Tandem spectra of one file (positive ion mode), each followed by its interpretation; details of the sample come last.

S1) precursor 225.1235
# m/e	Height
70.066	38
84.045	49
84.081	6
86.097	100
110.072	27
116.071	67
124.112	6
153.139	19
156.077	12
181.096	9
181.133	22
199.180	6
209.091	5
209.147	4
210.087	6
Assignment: Ion formula C11H17N2O3+; adduct and structure open. Class: Carboxylic acids and derivatives. It comes off at 466 s.
Fragment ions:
  70.066 = C4H8N+ (loss of C7H9NO3)
  84.045 = C4H6NO+ (loss of C7H11NO2)
  84.081 = C5H10N+ (loss of C6H7NO3)
  86.097 = C5H12N+ (loss of C6H5NO3)
  116.071 = C5H10NO2+ (loss of C6H7NO)
  124.112 = C8H14N+ (loss of C3H3NO3)
  153.139 = C9H17N2+ (loss of C2O3)
  181.133 = C10H17N2O+ (loss of CO2)

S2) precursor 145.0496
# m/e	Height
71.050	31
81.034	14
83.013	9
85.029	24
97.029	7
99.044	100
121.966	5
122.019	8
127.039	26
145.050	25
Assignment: Ion formula C6H9O4+; adduct and structure open. It comes off at 467 s.
Fragment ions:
  71.050 = C4H7O+ (loss of C2H2O3)
  81.034 = C5H5O+ (loss of CH2O2 + H2O)
  83.013 = C4H3O2+ (loss of C2H6O2)
  85.029 = C4H5O2+ (loss of C2H4O2)
  97.029 = C5H5O2+ (loss of CH4O2)
  99.044 = C5H7O2+ (loss of CH2O2)
  127.039 = C6H7O3+ (loss of H2O)
  145.050 = C6H9O4+ precursor

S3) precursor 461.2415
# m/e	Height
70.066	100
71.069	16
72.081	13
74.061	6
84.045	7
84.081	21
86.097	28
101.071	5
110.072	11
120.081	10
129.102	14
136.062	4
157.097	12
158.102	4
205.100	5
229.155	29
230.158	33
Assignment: Ion formula C20H37N4O6S+; adduct and structure open. Class: Carboxylic acids and derivatives. It comes off at 477 s.
Fragment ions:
  70.066 = C4H8N+
  72.081 = C4H10N+
  74.061 = C3H8NO+
  84.045 = C4H6NO+
  84.081 = C5H10N+
  86.097 = C5H12N+
  101.071 = C4H9N2O+
  110.072 = C5H8N3+
  120.081 = C8H10N+
  129.102 = C6H13N2O+
  157.097 = C7H13N2O2+
  205.100 = C8H17N2O2S+
  229.155 = C11H21N2O3+
  230.158 = C12H24NOS+

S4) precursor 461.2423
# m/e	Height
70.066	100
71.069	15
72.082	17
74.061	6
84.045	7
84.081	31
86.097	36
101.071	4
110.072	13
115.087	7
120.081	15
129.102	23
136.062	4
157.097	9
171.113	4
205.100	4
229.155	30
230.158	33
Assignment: C20H37N4O6S+; most likely C20H36N4O6S as [M+H]+. No structure assigned. Class: Carboxylic acids and derivatives. It comes off at 479 s.
Fragment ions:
  70.066 = C4H8N+
  72.082 = C4H10N+
  74.061 = C3H8NO+
  84.045 = C4H6NO+
  84.081 = C5H10N+
  86.097 = C5H12N+
  101.071 = C4H9N2O+
  110.072 = C5H8N3+
  115.087 = C5H11N2O+
  120.081 = C8H10N+
  129.102 = C6H13N2O+
  157.097 = C7H13N2O2+
  171.113 = C8H15N2O2+
  205.100 = C8H17N2O2S+
  229.155 = C11H21N2O3+
  230.158 = C12H24NOS+

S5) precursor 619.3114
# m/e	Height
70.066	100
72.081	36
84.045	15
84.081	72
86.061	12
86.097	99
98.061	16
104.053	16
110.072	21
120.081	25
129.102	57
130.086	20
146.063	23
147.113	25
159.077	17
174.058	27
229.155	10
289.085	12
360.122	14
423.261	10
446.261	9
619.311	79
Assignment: C26H47N6O9S+; most likely C26H46N6O9S as [M+H]+. No structure assigned. Class: Polypeptides. It comes off at 480 s.
Fragment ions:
  70.066 = C4H8N+
  72.081 = C4H10N+
  84.045 = C4H6NO+
  84.081 = C5H10N+
  86.061 = C4H8NO+
  86.097 = C5H12N+
  98.061 = C5H8NO+
  104.053 = C4H10NS+
  110.072 = C5H8N3+
  120.081 = C8H10N+
  129.102 = C6H13N2O+
  130.086 = C6H12NO2+
  146.063 = C6H12NOS+
  147.113 = C6H15N2O2+
  159.077 = C6H11N2O3+
  174.058 = C7H12NO2S+
  229.155 = C11H21N2O3+
  360.122 = C14H22N3O6S+
  619.311 = C26H47N6O9S+ precursor
Ranked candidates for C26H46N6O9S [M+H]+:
  CCC(C)C(NC(=O)C(C)NC(=O)C(CC(=O)O)NC(=O)C(CCSC)NC(C)=O)C(=O)NC(CCCCN)C(=O)O (in silico), p=0.15
  none of these, p=0.85

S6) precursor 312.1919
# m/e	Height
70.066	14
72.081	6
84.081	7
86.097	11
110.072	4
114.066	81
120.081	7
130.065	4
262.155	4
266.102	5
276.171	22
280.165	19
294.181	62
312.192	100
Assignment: Formula C15H25N3O4 ([M+H]+), rings plus double bonds: 5. No structure assigned. It comes off at 482 s.
Fragment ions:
  70.066 = C4H8N+
  72.081 = C4H10N+
  84.081 = C5H10N+
  86.097 = C5H12N+
  110.072 = C5H8N3+
  114.066 = C4H8N3O+ (loss of C11H18O3)
  120.081 = C8H10N+ (loss of C7H16N2O4)
  130.065 = C9H8N+ (loss of C6H18N2O4)
  262.155 = C14H20N3O2+ (loss of CH6O2)
  276.171 = C15H22N3O2+ (loss of 2 H2O)
  280.165 = C14H22N3O3+ (loss of CH4O)
  294.181 = C15H24N3O3+ (loss of H2O)
  312.192 = C15H26N3O4+ precursor

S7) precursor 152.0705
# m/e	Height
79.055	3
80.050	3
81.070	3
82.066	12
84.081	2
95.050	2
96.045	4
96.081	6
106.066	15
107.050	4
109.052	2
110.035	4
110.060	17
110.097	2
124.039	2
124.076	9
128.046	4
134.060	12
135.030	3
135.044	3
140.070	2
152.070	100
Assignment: Ion formula C8H10NO2+; adduct and structure open. It comes off at 484 s.
Fragment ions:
  79.055 = C6H7+ (loss of C2H3NO2)
  80.050 = C5H6N+ (loss of C3H4O2)
  81.070 = C6H9+ (loss of C2HNO2)
  82.066 = C5H8N+ (loss of C3H2O2)
  95.050 = C6H7O+ (loss of C2H3NO)
  96.045 = C5H6NO+ (loss of C3H4O)
  96.081 = C6H10N+ (loss of C2O2)
  106.066 = C7H8N+ (loss of CH2O2)
  107.050 = C7H7O+ (loss of CH3NO)
  109.052 = C6H7NO+•
  110.060 = C6H8NO+ (loss of C2H2O)
  124.039 = C6H6NO2+ (loss of C2H4)
  124.076 = C7H10NO+ (loss of CO)
  134.060 = C8H8NO+ (loss of H2O)
  135.044 = C8H7O2+ (loss of NH3)
  152.070 = C8H10NO2+ precursor

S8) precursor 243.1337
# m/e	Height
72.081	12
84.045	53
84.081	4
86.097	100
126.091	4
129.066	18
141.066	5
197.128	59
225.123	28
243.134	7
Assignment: C11H19N2O4+; most likely C11H18N2O4 as [M+H]+. No structure assigned. Class: Carboxylic acids and derivatives. It comes off at 491 s.
Fragment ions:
  72.081 = C4H10N+ (loss of C7H9NO4)
  84.045 = C4H6NO+ (loss of C7H13NO3)
  84.081 = C5H10N+ (loss of C6H9NO4)
  86.097 = C5H12N+ (loss of C6H7NO4)
  126.091 = C7H12NO+ (loss of C4H7NO3)
  129.066 = C5H9N2O2+ (loss of C6H10O2)
  141.066 = C6H9N2O2+ (loss of C5H10O2)
  197.128 = C10H17N2O2+ (loss of CH2O2)
  225.123 = C11H17N2O3+ (loss of H2O)
  243.134 = C11H19N2O4+ precursor
Ranked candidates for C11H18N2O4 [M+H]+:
  3-(5-butan-2-yl-3,6-dioxopiperazin-2-yl)propanoic acid, CCC(C)C1NC(=O)C(CCC(=O)O)NC1=O, p=0.04
  PyroglutamylIsoleucine, CCC(C)C(NC(=O)C1CCC(=O)N1)C(=O)O, p=0.04
  Pyroglutamylleucine, CC(C)CC(NC(=O)C1CCC(=O)N1)C(=O)O, p=0.04
  none of these, p=0.88

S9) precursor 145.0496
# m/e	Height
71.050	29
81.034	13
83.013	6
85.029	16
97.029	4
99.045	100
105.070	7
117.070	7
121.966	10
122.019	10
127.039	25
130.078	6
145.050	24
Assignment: Ion formula C6H9O4+; adduct and structure open. It comes off at 493 s.
Fragment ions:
  71.050 = C4H7O+ (loss of C2H2O3)
  81.034 = C5H5O+ (loss of CH2O2 + H2O)
  83.013 = C4H3O2+ (loss of C2H6O2)
  85.029 = C4H5O2+ (loss of C2H4O2)
  97.029 = C5H5O2+ (loss of CH4O2)
  99.045 = C5H7O2+ (loss of CH2O2)
  127.039 = C6H7O3+ (loss of H2O)
  145.050 = C6H9O4+ precursor

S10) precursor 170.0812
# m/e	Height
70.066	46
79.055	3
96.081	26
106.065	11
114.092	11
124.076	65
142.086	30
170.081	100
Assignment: Ion formula C8H12NO3+; adduct and structure open. It comes off at 498 s.
Fragment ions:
  70.066 = C4H8N+ (loss of C4H4O3)
  79.055 = C6H7+ (loss of C2H5NO3)
  96.081 = C6H10N+ (loss of C2H2O3)
  106.065 = C7H8N+ (loss of CH2O2 + H2O)
  114.092 = C6H12NO+ (loss of C2O2)
  124.076 = C7H10NO+ (loss of CH2O2)
  142.086 = C7H12NO2+ (loss of CO)
  170.081 = C8H12NO3+ precursor
Ranked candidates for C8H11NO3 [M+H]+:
  CC1OC(=O)C2CCCN2C1=O, p=0.13
  none of these, p=0.87

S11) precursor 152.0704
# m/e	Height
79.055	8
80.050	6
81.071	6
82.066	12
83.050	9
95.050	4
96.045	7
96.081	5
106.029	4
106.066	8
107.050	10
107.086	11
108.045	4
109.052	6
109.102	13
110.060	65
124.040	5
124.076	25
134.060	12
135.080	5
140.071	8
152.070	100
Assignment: Ion formula C8H10NO2+; adduct and structure open. It comes off at 510 s.
Fragment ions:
  79.055 = C6H7+ (loss of C2H3NO2)
  80.050 = C5H6N+ (loss of C3H4O2)
  81.071 = C6H9+ (loss of C2HNO2)
  82.066 = C5H8N+ (loss of C3H2O2)
  83.050 = C5H7O+ (loss of C3H3NO)
  95.050 = C6H7O+ (loss of C2H3NO)
  96.045 = C5H6NO+ (loss of C3H4O)
  96.081 = C6H10N+ (loss of C2O2)
  106.029 = C6H4NO+ (loss of C2H6O)
  106.066 = C7H8N+ (loss of CH2O2)
  107.050 = C7H7O+ (loss of CH3NO)
  108.045 = C6H6NO+ (loss of C2H4O)
  110.060 = C6H8NO+ (loss of C2H2O)
  124.040 = C6H6NO2+ (loss of C2H4)
  124.076 = C7H10NO+ (loss of CO)
  134.060 = C8H8NO+ (loss of H2O)
  152.070 = C8H10NO2+ precursor

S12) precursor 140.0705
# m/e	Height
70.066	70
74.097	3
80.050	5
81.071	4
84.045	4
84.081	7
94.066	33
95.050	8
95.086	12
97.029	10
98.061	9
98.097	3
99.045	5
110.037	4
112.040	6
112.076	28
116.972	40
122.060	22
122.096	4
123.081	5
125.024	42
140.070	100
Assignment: Ion formula C7H10NO2+; adduct and structure open. It comes off at 512 s.
Fragment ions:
  70.066 = C4H8N+ (loss of C3H2O2)
  80.050 = C5H6N+ (loss of C2H4O2)
  81.071 = C6H9+ (loss of CHNO2)
  84.045 = C4H6NO+ (loss of C3H4O)
  84.081 = C5H10N+ (loss of C2O2)
  94.066 = C6H8N+ (loss of CH2O2)
  95.050 = C6H7O+ (loss of CH3NO)
  97.029 = C5H5O2+ (loss of C2H5N)
  98.061 = C5H8NO+ (loss of C2H2O)
  99.045 = C5H7O2+ (loss of C2H3N)
  112.040 = C5H6NO2+ (loss of C2H4)
  112.076 = C6H10NO+ (loss of CO)
  122.060 = C7H8NO+ (loss of H2O)
  140.070 = C7H10NO2+ precursor

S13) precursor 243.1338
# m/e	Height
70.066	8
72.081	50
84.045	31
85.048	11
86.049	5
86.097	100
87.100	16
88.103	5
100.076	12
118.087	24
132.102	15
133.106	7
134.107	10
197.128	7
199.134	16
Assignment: C11H19N2O4+; most likely C11H18N2O4 as [M+H]+. No structure assigned. It comes off at 518 s.
Fragment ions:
  70.066 = C4H8N+ (loss of C7H11NO4)
  72.081 = C4H10N+ (loss of C7H9NO4)
  84.045 = C4H6NO+ (loss of C7H13NO3)
  86.097 = C5H12N+ (loss of C6H7NO4)
  100.076 = C5H10NO+ (loss of C6H9NO3)
  118.087 = C5H12NO2+ (loss of C6H7NO2)
  132.102 = C6H14NO2+ (loss of C5H5NO2)
  197.128 = C10H17N2O2+ (loss of CH2O2)

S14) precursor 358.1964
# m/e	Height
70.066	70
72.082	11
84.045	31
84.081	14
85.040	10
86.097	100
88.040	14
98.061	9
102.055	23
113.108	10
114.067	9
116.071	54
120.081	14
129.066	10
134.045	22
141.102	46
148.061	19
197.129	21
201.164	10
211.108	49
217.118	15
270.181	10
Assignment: C16H28N3O6+; most likely C16H27N3O6 as [M+H]+. No structure assigned. It comes off at 524 s.
Fragment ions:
  70.066 = C4H8N+
  72.082 = C4H10N+
  84.045 = C4H6NO+
  84.081 = C5H10N+
  85.040 = C3H5N2O+
  86.097 = C5H12N+
  88.040 = C3H6NO2+
  98.061 = C5H8NO+
  102.055 = C4H8NO2+
  113.108 = C6H13N2+
  114.067 = C4H8N3O+
  116.071 = C5H10NO2+
  120.081 = C8H10N+
  129.066 = C5H9N2O2+
  134.045 = C4H8NO4+
  141.102 = C7H13N2O+
  148.061 = C5H10NO4+
  197.129 = C10H17N2O2+ (loss of C6H11NO4)
  201.164 = C15H21+ (loss of CH7N3O6)
  211.108 = C10H15N2O3+ (loss of C6H13NO3)
  217.118 = C9H17N2O4+ (loss of C7H11NO2)
  270.181 = C13H24N3O3+ (loss of C3H4O3)

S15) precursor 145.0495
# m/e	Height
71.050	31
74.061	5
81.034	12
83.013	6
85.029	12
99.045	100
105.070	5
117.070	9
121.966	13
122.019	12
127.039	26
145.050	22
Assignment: Ion formula C6H9O4+; adduct and structure open. It comes off at 524 s.
Fragment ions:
  71.050 = C4H7O+ (loss of C2H2O3)
  81.034 = C5H5O+ (loss of CH2O2 + H2O)
  83.013 = C4H3O2+ (loss of C2H6O2)
  85.029 = C4H5O2+ (loss of C2H4O2)
  99.045 = C5H7O2+ (loss of CH2O2)
  127.039 = C6H7O3+ (loss of H2O)
  145.050 = C6H9O4+ precursor

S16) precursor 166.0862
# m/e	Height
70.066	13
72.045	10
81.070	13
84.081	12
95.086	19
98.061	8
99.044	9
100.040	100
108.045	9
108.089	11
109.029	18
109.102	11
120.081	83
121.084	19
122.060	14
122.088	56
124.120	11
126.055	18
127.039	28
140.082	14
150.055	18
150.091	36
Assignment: C9H12NO2+; most likely C9H11NO2 as [M+H]+. No structure assigned. It comes off at 531 s.
Fragment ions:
  70.066 = C4H8N+ (loss of C5H4O2)
  72.045 = C3H6NO+ (loss of C6H6O)
  81.070 = C6H9+ (loss of C3H3NO2)
  84.081 = C5H10N+ (loss of C4H2O2)
  95.086 = C7H11+ (loss of C2HNO2)
  98.061 = C5H8NO+ (loss of C4H4O)
  99.044 = C5H7O2+ (loss of C4H5N)
  100.040 = C4H6NO2+ (loss of C5H6)
  108.045 = C6H6NO+ (loss of C3H6O)
  109.029 = C6H5O2+ (loss of C3H7N)
  120.081 = C8H10N+ (loss of CH2O2)
  122.060 = C7H8NO+ (loss of C2H4O)
  126.055 = C6H8NO2+ (loss of C3H4)
  150.055 = C8H8NO2+ (loss of CH4)

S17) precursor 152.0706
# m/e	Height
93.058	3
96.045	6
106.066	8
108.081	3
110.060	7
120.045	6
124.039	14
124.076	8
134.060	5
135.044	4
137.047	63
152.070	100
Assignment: Ion formula C8H10NO2+; adduct and structure open. Class: Benzene and substituted derivatives. It comes off at 540 s.
Fragment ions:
  96.045 = C5H6NO+ (loss of C3H4O)
  106.066 = C7H8N+ (loss of CH2O2)
  108.081 = C7H10N+ (loss of CO2)
  110.060 = C6H8NO+ (loss of C2H2O)
  120.045 = C7H6NO+ (loss of CH4O)
  124.039 = C6H6NO2+ (loss of C2H4)
  124.076 = C7H10NO+ (loss of CO)
  134.060 = C8H8NO+ (loss of H2O)
  135.044 = C8H7O2+ (loss of NH3)
  137.047 = C7H7NO2+•
  152.070 = C8H10NO2+ precursor

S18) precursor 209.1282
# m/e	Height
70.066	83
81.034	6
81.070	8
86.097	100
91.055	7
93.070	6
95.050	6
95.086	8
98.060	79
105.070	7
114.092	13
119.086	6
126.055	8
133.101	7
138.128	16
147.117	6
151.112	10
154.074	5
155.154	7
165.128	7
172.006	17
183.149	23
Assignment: Ion formula C11H17N2O2+; adduct and structure open. Class: Carboxylic acids and derivatives. It comes off at 541 s.
Fragment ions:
  70.066 = C4H8N+ (loss of C7H9NO2)
  81.034 = C5H5O+ (loss of C6H12N2O)
  81.070 = C6H9+ (loss of C5H8N2O2)
  86.097 = C5H12N+ (loss of C6H5NO2)
  91.055 = C7H7+ (loss of C4H10N2O2)
  93.070 = C7H9+ (loss of C4H8N2O2)
  95.050 = C6H7O+ (loss of C5H10N2O)
  95.086 = C7H11+ (loss of C4H6N2O2)
  98.060 = C5H8NO+ (loss of C6H9NO)
  105.070 = C8H9+ (loss of C3H8N2O2)
  114.092 = C6H12NO+ (loss of C5H5NO)
  119.086 = C9H11+ (loss of C2H6N2O2)
  126.055 = C6H8NO2+ (loss of C5H9N)
  133.101 = C10H13+ (loss of CH4N2O2)
  138.128 = C9H16N+ (loss of C2HNO2)
  151.112 = C10H15O+ (loss of CH2N2O)

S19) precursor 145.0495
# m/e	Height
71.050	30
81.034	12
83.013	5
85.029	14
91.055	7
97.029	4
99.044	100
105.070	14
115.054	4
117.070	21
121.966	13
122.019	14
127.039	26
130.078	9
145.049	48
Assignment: Ion formula C6H9O4+; adduct and structure open. It comes off at 548 s.
Fragment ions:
  71.050 = C4H7O+ (loss of C2H2O3)
  81.034 = C5H5O+ (loss of CH2O2 + H2O)
  83.013 = C4H3O2+ (loss of C2H6O2)
  85.029 = C4H5O2+ (loss of C2H4O2)
  97.029 = C5H5O2+ (loss of CH4O2)
  99.044 = C5H7O2+ (loss of CH2O2)
  127.039 = C6H7O3+ (loss of H2O)
  145.049 = C6H9O4+ precursor

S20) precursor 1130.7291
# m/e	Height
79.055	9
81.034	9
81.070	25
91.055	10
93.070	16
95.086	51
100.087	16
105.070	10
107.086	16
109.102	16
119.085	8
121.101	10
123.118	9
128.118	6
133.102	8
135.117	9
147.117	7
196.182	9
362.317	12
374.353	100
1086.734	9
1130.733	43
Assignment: C58H104N3O18+; most likely C58H103N3O18 as [M+H]+. No structure assigned. Class: Macrolides and analogues. It comes off at 554 s.
Fragment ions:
  79.055 = C6H7+
  81.034 = C5H5O+
  81.070 = C6H9+
  91.055 = C7H7+
  93.070 = C7H9+
  95.086 = C7H11+
  100.087 = C4H10N3+
  105.070 = C8H9+
  107.086 = C8H11+
  109.102 = C8H13+
  119.085 = C9H11+
  121.101 = C9H13+
  123.118 = C9H15+
  128.118 = C6H14N3+
  133.102 = C10H13+
  135.117 = C10H15+
  147.117 = C11H15+
  196.182 = C11H22N3+
  362.317 = C22H40N3O+
  374.353 = C24H44N3+
  1130.733 = C58H104N3O18+ precursor

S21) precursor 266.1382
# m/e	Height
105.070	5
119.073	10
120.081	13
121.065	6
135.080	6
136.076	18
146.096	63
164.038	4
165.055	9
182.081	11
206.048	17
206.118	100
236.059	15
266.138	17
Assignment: Ion formula C14H20NO4+; adduct and structure open. Class: Carboxylic acids and derivatives. It comes off at 561 s.
Fragment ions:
  105.070 = C8H9+ (loss of C6H11NO4)
  119.073 = C8H9N+•
  120.081 = C8H10N+ (loss of C6H10O4)
  121.065 = C8H9O+ (loss of C6H11NO3)
  135.080 = C9H11O+ (loss of C5H9NO3)
  136.076 = C8H10NO+ (loss of C6H10O3)
  146.096 = C10H12N+ (loss of C4H8O4)
  165.055 = C9H9O3+ (loss of C5H11NO)
  182.081 = C9H12NO3+ (loss of C5H8O)
  206.118 = C12H16NO2+ (loss of C2H4O2)
  266.138 = C14H20NO4+ precursor

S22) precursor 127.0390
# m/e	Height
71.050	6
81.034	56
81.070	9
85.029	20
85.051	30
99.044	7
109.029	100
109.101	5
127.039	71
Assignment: Ion formula C6H7O3+; adduct and structure open. It comes off at 565 s.
Fragment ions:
  71.050 = C4H7O+ (loss of C2O2)
  81.034 = C5H5O+ (loss of CH2O2)
  85.029 = C4H5O2+ (loss of C2H2O)
  99.044 = C5H7O2+ (loss of CO)
  109.029 = C6H5O2+ (loss of H2O)
  127.039 = C6H7O3+ precursor

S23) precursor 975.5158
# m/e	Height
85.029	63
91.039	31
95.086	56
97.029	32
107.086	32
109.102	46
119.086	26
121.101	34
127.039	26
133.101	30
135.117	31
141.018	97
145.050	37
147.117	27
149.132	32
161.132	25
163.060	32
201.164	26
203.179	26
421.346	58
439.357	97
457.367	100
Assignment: C48H79O20+; most likely C48H78O20 as [M+H]+. No structure assigned. It comes off at 565 s.
Fragment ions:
  85.029 = C4H5O2+
  91.039 = C3H7O3+
  95.086 = C7H11+
  97.029 = C5H5O2+
  107.086 = C8H11+
  109.102 = C8H13+
  119.086 = C9H11+
  121.101 = C9H13+
  127.039 = C6H7O3+
  133.101 = C10H13+
  135.117 = C10H15+
  141.018 = C6H5O4+
  145.050 = C6H9O4+
  147.117 = C11H15+
  149.132 = C11H17+
  161.132 = C12H17+
  163.060 = C6H11O5+
  201.164 = C15H21+
  203.179 = C15H23+
  421.346 = C30H45O+
  439.357 = C30H47O2+
  457.367 = C30H49O3+

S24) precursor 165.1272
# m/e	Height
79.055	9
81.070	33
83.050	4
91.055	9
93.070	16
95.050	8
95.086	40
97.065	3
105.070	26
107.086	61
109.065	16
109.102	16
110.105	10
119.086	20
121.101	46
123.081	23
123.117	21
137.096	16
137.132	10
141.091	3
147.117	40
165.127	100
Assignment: Ion formula C11H17O+; adduct and structure open. Class: Organooxygen compounds. It comes off at 567 s.
Fragment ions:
  79.055 = C6H7+ (loss of C5H10O)
  81.070 = C6H9+ (loss of C5H8O)
  83.050 = C5H7O+ (loss of C6H10)
  91.055 = C7H7+ (loss of C4H10O)
  93.070 = C7H9+ (loss of C4H8O)
  95.050 = C6H7O+ (loss of C5H10)
  95.086 = C7H11+ (loss of C4H6O)
  97.065 = C6H9O+ (loss of C5H8)
  105.070 = C8H9+ (loss of C3H8O)
  107.086 = C8H11+ (loss of C3H6O)
  109.065 = C7H9O+ (loss of C4H8)
  109.102 = C8H13+ (loss of C3H4O)
  119.086 = C9H11+ (loss of C2H6O)
  121.101 = C9H13+ (loss of C2H4O)
  123.081 = C8H11O+ (loss of C3H6)
  123.117 = C9H15+ (loss of C2H2O)
  137.096 = C9H13O+ (loss of C2H4)
  137.132 = C10H17+ (loss of CO)
  147.117 = C11H15+ (loss of H2O)
  165.127 = C11H17O+ precursor

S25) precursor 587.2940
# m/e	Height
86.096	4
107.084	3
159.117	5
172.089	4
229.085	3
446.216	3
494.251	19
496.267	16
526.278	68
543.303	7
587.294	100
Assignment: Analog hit: Geldanamycin | COc1c(O)cc2c(O)c1C=C(C)CC(OC)C(O)C(C)C=C(C)C(OC(N)=O)C(OC)C=CC=C(C)C(=O)N2 | [M+Na]+ | delta +4.0313 | +H4. That gives C29H44N2O9 ([M+Na]+). The scaffold is a hypothesis. It comes off at 575 s.
Fragment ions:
  159.117 = C12H15+
  446.216 = C22H33NNaO7+ (loss of C7H11NO2)
  494.251 = C27H37NNaO6+ (loss of C2H7NO3)
  496.267 = C27H39NNaO6+ (loss of C2H5NO3)
  526.278 = C28H41NNaO7+ (loss of CH3NO2)
  543.303 = C28H44N2NaO7+ (loss of CO2)
  587.294 = C29H44N2NaO9+ precursor

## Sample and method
Mass spectrometer: Q Exactive
Medium: SY
Extract: methanol
Run type: medium control
Title: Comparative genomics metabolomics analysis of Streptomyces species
